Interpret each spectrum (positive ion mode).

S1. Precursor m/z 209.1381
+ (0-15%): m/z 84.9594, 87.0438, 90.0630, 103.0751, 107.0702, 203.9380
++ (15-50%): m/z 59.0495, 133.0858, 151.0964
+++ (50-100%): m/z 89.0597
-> The ion is C9H21O5+. RT = 0.8 min.
Fragment ions: 151.0964 C6H15O4+ (C3H6O lost) | 133.0858 C6H13O3+ (C3H8O2 lost) | 107.0702 C4H11O3+ | 89.0597 C4H9O2+ | 59.0495 C3H7O+

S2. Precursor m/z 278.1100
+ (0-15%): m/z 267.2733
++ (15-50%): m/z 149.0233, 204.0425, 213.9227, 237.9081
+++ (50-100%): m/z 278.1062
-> Unassigned. RT = 0.8 min

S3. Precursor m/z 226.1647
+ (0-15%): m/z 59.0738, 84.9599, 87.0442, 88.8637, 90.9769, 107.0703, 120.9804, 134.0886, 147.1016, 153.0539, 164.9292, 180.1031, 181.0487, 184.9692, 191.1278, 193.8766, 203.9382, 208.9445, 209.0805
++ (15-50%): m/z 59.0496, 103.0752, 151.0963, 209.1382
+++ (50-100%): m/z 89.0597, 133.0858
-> Ion C9H24NO5+, likely [M+NH4]+ of C9H20O5; structure open. Class: Organooxygen compounds. RT = 0.8 min.
Fragment ions: 209.1382 C9H21O5+ (NH3 lost) | 191.1278 C9H19O4+ (H2O + NH3 lost) | 151.0963 C6H15O4+ (C3H9NO lost) | 147.1016 C7H15O3+ (C2H9NO2 lost) | 133.0858 C6H13O3+ (C3H11NO2 lost) | 107.0703 C4H11O3+ | 103.0752 C5H11O2+ | 89.0597 C4H9O2+ | 59.0496 C3H7O+
Ranked candidates for C9H20O5 [M+NH4]+: COCCOCCOCCOCCO 0.45 | 3-[2-[2-(2-hydroxyethoxy)ethoxy]ethoxy]propan-1-ol, OCCCOCCOCCOCCO (in silico) 0.05 | 1-[2-[2-(2-hydroxyethoxy)ethoxy]ethoxy]propan-2-ol, CC(O)COCCOCCOCCO (in silico) 0.03 | something else 0.47

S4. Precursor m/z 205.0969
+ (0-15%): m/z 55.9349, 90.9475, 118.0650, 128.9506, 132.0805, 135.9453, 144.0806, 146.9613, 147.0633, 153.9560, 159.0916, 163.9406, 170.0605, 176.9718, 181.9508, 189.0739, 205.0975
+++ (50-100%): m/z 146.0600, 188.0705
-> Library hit: Tryptophan; C11H12N2O2; [M+H]+; NC(Cc1c[nH]c2ccccc12)C(=O)O. Ambiguous: O=C(O)CNCc1c[nH]c2ccccc12 fits too. (Organoheterocyclic compounds > Indoles and derivatives). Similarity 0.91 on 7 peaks. RT = 0.8 min.
Fragment ions: 205.0975 C11H13N2O2+ precursor | 188.0705 C11H10NO2+ (NH3 lost) | 170.0605 C11H8NO+ (H2O + NH3 lost) | 159.0916 C10H11N2+ (CH2O2 lost) | 146.0600 C9H8NO+ (C2H5NO lost) | 144.0806 C10H10N+ (CH3NO2 lost) | 132.0805 C9H10N+ (C2H3NO2 lost) | 118.0650 C8H8N+ (C3H5NO2 lost)

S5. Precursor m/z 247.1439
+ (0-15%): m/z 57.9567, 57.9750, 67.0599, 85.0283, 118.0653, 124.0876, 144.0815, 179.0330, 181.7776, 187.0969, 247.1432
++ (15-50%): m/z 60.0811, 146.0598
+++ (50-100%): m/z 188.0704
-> Level 2: Hypaphorine | C14H18N2O2 | [M+H]+ | C[N+](C)(C)C(Cc1c[nH]c2ccccc12)C(=O)[O-]. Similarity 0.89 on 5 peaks. RT = 1.2 min.
Fragment ions: 247.1432 C14H19N2O2+ precursor | 188.0704 C11H10NO2+ (C3H9N lost) | 146.0598 C9H8NO+ | 144.0815 C10H10N+ | 118.0653 C8H8N+ (piece *c1c[nH]c2ccccc12) | 60.0811 C3H10N+ protonated trimethylamine

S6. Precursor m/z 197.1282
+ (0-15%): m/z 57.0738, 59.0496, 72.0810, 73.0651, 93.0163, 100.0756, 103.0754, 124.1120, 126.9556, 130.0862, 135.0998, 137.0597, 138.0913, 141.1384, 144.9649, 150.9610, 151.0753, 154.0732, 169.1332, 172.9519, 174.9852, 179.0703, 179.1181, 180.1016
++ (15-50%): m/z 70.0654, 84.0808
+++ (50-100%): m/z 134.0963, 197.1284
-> The ion is C10H17N2O2+. Class: Carboxylic acids and derivatives. RT = 1.3 min.
Fragment ions: 197.1284 C10H17N2O2+ precursor | 180.1016 C10H14NO2+ (NH3 lost) | 169.1332 C9H17N2O+ (CO lost) | 134.0963 C9H12N+ (CH5NO2 lost) | 130.0862 C6H12NO2+ (C4H5N lost) | 124.1120 C8H14N+ (C2H3NO2 lost) | 100.0756 C5H10NO+ (C5H7NO lost) | 84.0808 C5H10N+ | 72.0810 C4H10N+ | 70.0654 C4H8N+

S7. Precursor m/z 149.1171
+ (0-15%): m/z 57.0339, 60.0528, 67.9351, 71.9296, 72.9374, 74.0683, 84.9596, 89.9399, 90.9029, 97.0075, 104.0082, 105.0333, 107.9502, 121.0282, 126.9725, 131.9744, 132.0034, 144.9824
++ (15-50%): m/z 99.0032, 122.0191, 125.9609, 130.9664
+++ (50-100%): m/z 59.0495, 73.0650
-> Ion C7H17O3+, likely [M+H]+ of C7H16O3; structure open. Class: Organooxygen compounds. RT = 1.3 min.
Fragment ions: 73.0650 C4H9O+ (C3H8O2 lost) | 59.0495 C3H7O+ (C4H10O2 lost)

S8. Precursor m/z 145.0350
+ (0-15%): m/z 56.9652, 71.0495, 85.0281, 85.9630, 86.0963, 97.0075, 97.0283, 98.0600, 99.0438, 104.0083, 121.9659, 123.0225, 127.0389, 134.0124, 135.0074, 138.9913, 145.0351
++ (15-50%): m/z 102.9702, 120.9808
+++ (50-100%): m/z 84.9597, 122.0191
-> No confident match or formula. RT = 1.4 min

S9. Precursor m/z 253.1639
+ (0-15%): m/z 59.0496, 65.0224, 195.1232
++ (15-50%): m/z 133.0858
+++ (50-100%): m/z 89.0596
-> Ion C11H25O6+, likely [M+H]+ of C11H24O6; structure open. Class: Organooxygen compounds. RT = 1.4 min.
Fragment ions: 195.1232 C8H19O5+ (C3H6O lost) | 133.0858 C6H13O3+ | 89.0596 C4H9O2+ | 65.0224 CH5O3+ | 59.0496 C3H7O+
Ranked candidates for C11H24O6 [M+H]+: CC(CO)OCCOCCOCCOCCO (in silico) 0.11 | something else 0.89

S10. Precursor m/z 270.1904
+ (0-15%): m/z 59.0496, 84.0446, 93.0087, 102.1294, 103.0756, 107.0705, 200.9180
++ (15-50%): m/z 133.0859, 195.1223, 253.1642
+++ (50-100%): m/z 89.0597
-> Ion C11H28NO6+, likely [M+NH4]+ of C11H24O6; structure open. Class: Organooxygen compounds. RT = 1.4 min.
Fragment ions: 253.1642 C11H25O6+ (NH3 lost) | 195.1223 C8H19O5+ (C3H9NO lost) | 133.0859 C6H13O3+ | 103.0756 C5H11O2+ | 89.0597 C4H9O2+ | 59.0496 C3H7O+
Ranked candidates for C11H24O6 [M+NH4]+: CC(CO)OCCOCCOCCOCCO (in silico) 0.10 | CC(O)COCCOCCOCCOCCO 0.10 | 2,5,8,11,14-Pentaoxahexadecan-16-ol, COCCOCCOCCOCCOCCO 0.07 | something else 0.73

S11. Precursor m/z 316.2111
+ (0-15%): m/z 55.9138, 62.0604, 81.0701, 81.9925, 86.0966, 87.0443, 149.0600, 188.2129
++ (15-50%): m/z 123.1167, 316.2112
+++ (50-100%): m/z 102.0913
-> Ion C16H30NO5+, likely [M+H]+ of C16H29NO5; structure open. RT = 1.8 min.
Fragment ions: 316.2112 C16H30NO5+ precursor | 123.1167 C9H15+ | 102.0913 C5H12NO+ | 87.0443 C4H7O2+ | 62.0604 C2H8NO+
Ranked candidates for C16H29NO5 [M+H]+: COC(=O)CCC(=O)OCCN1C(C)(C)CC(O)CC1(C)C 0.10 | CC1(C)CC(OC(=O)CCCC(=O)O)CC(C)(C)N1CCO (in silico) 0.04 | COC(=O)CCC(=O)OC1CC(C)(C)N(CCO)C(C)(C)C1 (in silico) 0.04 | something else 0.82

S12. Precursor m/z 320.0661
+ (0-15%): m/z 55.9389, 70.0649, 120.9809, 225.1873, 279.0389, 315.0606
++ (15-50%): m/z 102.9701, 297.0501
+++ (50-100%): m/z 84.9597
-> No annotation. RT = 1.9 min

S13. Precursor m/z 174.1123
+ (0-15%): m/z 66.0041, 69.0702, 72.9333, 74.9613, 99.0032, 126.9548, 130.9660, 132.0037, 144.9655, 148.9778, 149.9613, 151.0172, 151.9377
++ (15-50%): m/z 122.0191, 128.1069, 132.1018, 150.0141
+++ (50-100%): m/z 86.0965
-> Ion C8H16NO3+, likely [M+H]+ of C8H15NO3; structure open. Class: Carboxylic acids and derivatives. RT = 2.1 min.
Fragment ions: 132.1018 C6H14NO2+ (C2H2O lost) | 128.1069 C7H14NO+ (CH2O2 lost) | 86.0965 C5H12N+ (C3H4O3 lost) | 69.0702 C5H9+
Ranked candidates for C8H15NO3 [M+H]+: N-acetyl-l-leucine, CC(=O)NC(CC(C)C)C(=O)O 0.19 | N-Acetyl-allo-isoleucine, CCC(C)C(NC(C)=O)C(=O)O 0.12 | N-acetyl-d-norleucine, CCCCC(NC(C)=O)C(=O)O 0.10 | something else 0.59

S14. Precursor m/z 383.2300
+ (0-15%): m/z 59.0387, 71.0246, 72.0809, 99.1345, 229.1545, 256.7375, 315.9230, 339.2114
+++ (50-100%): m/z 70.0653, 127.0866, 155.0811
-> Ion C18H31N4O5+, likely [M+H]+ of C18H30N4O5; structure open. Class: Polypeptides. RT = 2.1 min.
Fragment ions: 229.1545 C11H21N2O3+ | 155.0811 C7H11N2O2+ | 127.0866 C6H11N2O+ | 72.0809 C4H10N+ | 71.0246 C2H3N2O+ | 70.0653 C4H8N+
Ranked candidates for C18H30N4O5 [M+H]+: CC(C)CC(NC(=O)C1CCCN1C(=O)C1CCCN1C(=O)CN)C(=O)O (in silico) 0.10 | CCC(C)C(NC(=O)C1CCCN1C(=O)C1CCCN1C(=O)CN)C(=O)O (in silico) 0.06 | something else 0.84

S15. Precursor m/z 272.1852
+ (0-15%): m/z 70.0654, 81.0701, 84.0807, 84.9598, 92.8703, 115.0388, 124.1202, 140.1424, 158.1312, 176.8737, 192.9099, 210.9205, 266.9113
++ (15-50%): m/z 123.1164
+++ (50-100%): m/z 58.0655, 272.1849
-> Ion C14H26NO4+, likely [M+H]+ of C14H25NO4; structure open. Class: Fatty Acyls. RT = 2.1 min.
Fragment ions: 272.1849 C14H26NO4+ precursor | 140.1424 C9H18N+ | 123.1164 C9H15+ | 115.0388 C5H7O3+ | 84.0807 C5H10N+ | 58.0655 C3H8N+
Ranked candidates for C14H25NO4 [M+H]+: COC(=O)CCC(=O)OC1CC(C)(C)NC(C)(C)C1 0.25 | CC1(C)CC(OC(=O)CCCC(=O)O)CC(C)(C)N1 0.23 | CC(CC(=O)OC1CC(C)(C)NC(C)(C)C1)C(=O)O 0.04 | something else 0.48

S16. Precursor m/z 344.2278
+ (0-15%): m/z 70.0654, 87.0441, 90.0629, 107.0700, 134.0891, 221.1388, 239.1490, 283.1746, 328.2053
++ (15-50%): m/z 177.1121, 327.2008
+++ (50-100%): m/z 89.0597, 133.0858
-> [M+NH4]+ of C14H30O8: heptaethylene glycol, OCCOCCOCCOCCOCCOCCOCCO. Class: Organooxygen compounds. RT = 2.1 min.
Fragment ions: 327.2008 C14H31O8+ (NH3 lost) | 177.1121 C8H17O4+ (piece *CCOCCOCCOCCO) | 133.0858 C6H13O3+ (piece *CCOCCOCCO) | 89.0597 C4H9O2+ (piece *CCOCCO)
Ranked candidates for C14H30O8 [M+NH4]+: heptaethylene glycol, OCCOCCOCCOCCOCCOCCOCCO 0.96 | something else 0.04

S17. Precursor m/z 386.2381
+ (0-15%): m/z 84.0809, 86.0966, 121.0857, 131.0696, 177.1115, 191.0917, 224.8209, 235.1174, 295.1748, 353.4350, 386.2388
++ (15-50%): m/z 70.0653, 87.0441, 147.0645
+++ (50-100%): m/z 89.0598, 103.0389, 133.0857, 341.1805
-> The ion is C16H36NO9+. RT = 2.2 min.
Fragment ions: 386.2388 C16H36NO9+ precursor | 341.1805 C14H29O9+ (C2H7N lost) | 295.1748 C13H27O7+ (C3H9NO2 lost) | 191.0917 C8H15O5+ | 177.1115 C8H17O4+ | 147.0645 C6H11O4+ | 133.0857 C6H13O3+ | 131.0696 C6H11O3+ | 121.0857 C5H13O3+ | 103.0389 C4H7O3+ | 89.0598 C4H9O2+ | 87.0441 C4H7O2+

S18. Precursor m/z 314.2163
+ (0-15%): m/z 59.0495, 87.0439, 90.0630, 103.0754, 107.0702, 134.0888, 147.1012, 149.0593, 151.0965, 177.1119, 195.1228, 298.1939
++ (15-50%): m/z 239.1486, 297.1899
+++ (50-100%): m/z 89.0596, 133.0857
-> Ion C13H32NO7+, likely [M+NH4]+ of C13H28O7; structure open. Class: Organooxygen compounds. RT = 2.2 min.
Fragment ions: 297.1899 C13H29O7+ (NH3 lost) | 239.1486 C10H23O6+ (C3H9NO lost) | 195.1228 C8H19O5+ | 133.0857 C6H13O3+ | 103.0754 C5H11O2+ | 89.0596 C4H9O2+ | 59.0495 C3H7O+
Ranked candidates for C13H28O7 [M+NH4]+: hexaethylene glycol monomethyl ether, COCCOCCOCCOCCOCCOCCO 0.30 | OCCCOCCOCCOCCOCCOCCO 0.25 | CC(O)COCCOCCOCCOCCOCCO 0.07 | something else 0.38

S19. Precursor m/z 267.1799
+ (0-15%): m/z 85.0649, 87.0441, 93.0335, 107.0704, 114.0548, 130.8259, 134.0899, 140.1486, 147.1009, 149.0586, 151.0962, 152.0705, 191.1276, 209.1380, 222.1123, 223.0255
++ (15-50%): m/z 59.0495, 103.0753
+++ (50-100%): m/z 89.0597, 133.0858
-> Ion C12H27O6+, likely [M+H]+ of C12H26O6; structure open. Class: Organooxygen compounds. RT = 2.3 min.
Fragment ions: 209.1380 C9H21O5+ (C3H6O lost) | 191.1276 C9H19O4+ (C3H8O2 lost) | 151.0962 C6H15O4+ | 133.0858 C6H13O3+ | 107.0704 C4H11O3+ | 103.0753 C5H11O2+ | 89.0597 C4H9O2+ | 87.0441 C4H7O2+ | 59.0495 C3H7O+
Ranked candidates for C12H26O6 [M+H]+: CC(O)COCCOCCOCCOCC(C)O 0.08 | CC(CO)OCCOCCOCCOC(C)CO 0.05 | OCCCOCCOCCOCCOCCCO 0.05 | CC(CO)OCC(C)OCCOCCOCCO (in silico) 0.04 | CC(O)COC(C)COCCOCCOCCO (in silico) 0.03 | something else 0.75

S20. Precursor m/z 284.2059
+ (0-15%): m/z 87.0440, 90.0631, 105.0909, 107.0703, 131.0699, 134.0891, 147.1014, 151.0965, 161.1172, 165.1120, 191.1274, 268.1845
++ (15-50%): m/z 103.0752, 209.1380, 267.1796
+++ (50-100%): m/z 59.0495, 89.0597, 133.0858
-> Ion C12H30NO6+, likely [M+NH4]+ of C12H26O6; structure open. Class: Organooxygen compounds. RT = 2.3 min.
Fragment ions: 267.1796 C12H27O6+ (NH3 lost) | 209.1380 C9H21O5+ (C3H9NO lost) | 191.1274 C9H19O4+ (C3H11NO2 lost) | 151.0965 C6H15O4+ | 147.1014 C7H15O3+ | 133.0858 C6H13O3+ | 107.0703 C4H11O3+ | 103.0752 C5H11O2+ | 89.0597 C4H9O2+ | 87.0440 C4H7O2+ | 59.0495 C3H7O+
Ranked candidates for C12H26O6 [M+NH4]+: CC(CO)OCC(C)OCCOCCOCCO (in silico) 0.05 | CC(O)COC(C)COCCOCCOCCO (in silico) 0.05 | COCCOCCOCCOCCOC(C)CO 0.03 | something else 0.87

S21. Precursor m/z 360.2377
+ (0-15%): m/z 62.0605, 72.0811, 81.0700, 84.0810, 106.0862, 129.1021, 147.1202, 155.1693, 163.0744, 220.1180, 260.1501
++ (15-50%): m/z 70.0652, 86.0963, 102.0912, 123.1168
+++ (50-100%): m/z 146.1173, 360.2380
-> Ion C18H34NO6+, likely [M+H]+ of C18H33NO6; structure open. RT = 2.4 min.
Fragment ions: 360.2380 C18H34NO6+ precursor | 260.1501 C12H22NO5+ | 220.1180 C9H18NO5+ | 163.0744 C10H11O2+ | 146.1173 C7H16NO2+ | 123.1168 C9H15+ | 106.0862 C4H12NO2+ | 102.0912 C5H12NO+ | 86.0963 C5H12N+ | 84.0810 C5H10N+ | 81.0700 C6H9+ | 72.0811 C4H10N+ | 70.0652 C4H8N+ | 62.0605 C2H8NO+
Ranked candidates for C18H33NO6 [M+H]+: COC(=O)CCC(=O)OC1CC(C)(C)N(OCC(C)(C)O)C(C)(C)C1 0.04 | CC(C)(O)CON1C(C)(C)CC(OC(=O)CCCC(=O)O)CC1(C)C 0.03 | CC1(C)CC(O)CC(C)(C)N1CCOCCOC(=O)CCCC(=O)O (in silico) 0.03 | something else 0.90

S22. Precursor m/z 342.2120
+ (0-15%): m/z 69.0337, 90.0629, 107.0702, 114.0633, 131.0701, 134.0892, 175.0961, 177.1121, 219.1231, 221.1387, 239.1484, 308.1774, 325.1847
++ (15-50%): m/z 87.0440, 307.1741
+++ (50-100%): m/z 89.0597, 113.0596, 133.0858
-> Ion C14H32NO8+, likely [M+NH4]+ of C14H28O8; structure open. RT = 2.5 min.
Fragment ions: 307.1741 C14H27O7+ (H2O + NH3 lost) | 221.1387 C10H21O5+ | 177.1121 C8H17O4+ | 175.0961 C8H15O4+ | 133.0858 C6H13O3+ | 131.0701 C6H11O3+ | 113.0596 C6H9O2+ | 89.0597 C4H9O2+ | 87.0440 C4H7O2+

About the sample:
Organism: Homo sapiens
Acquired on: Q Exactive
Preparation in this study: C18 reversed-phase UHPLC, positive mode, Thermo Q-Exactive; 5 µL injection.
Sample: method: C18 reversed-phase, positive mode, Q Exactive; time: 12:00
Dataset: SEED - - part 1 Jan 2018
Tags: SEED, Human
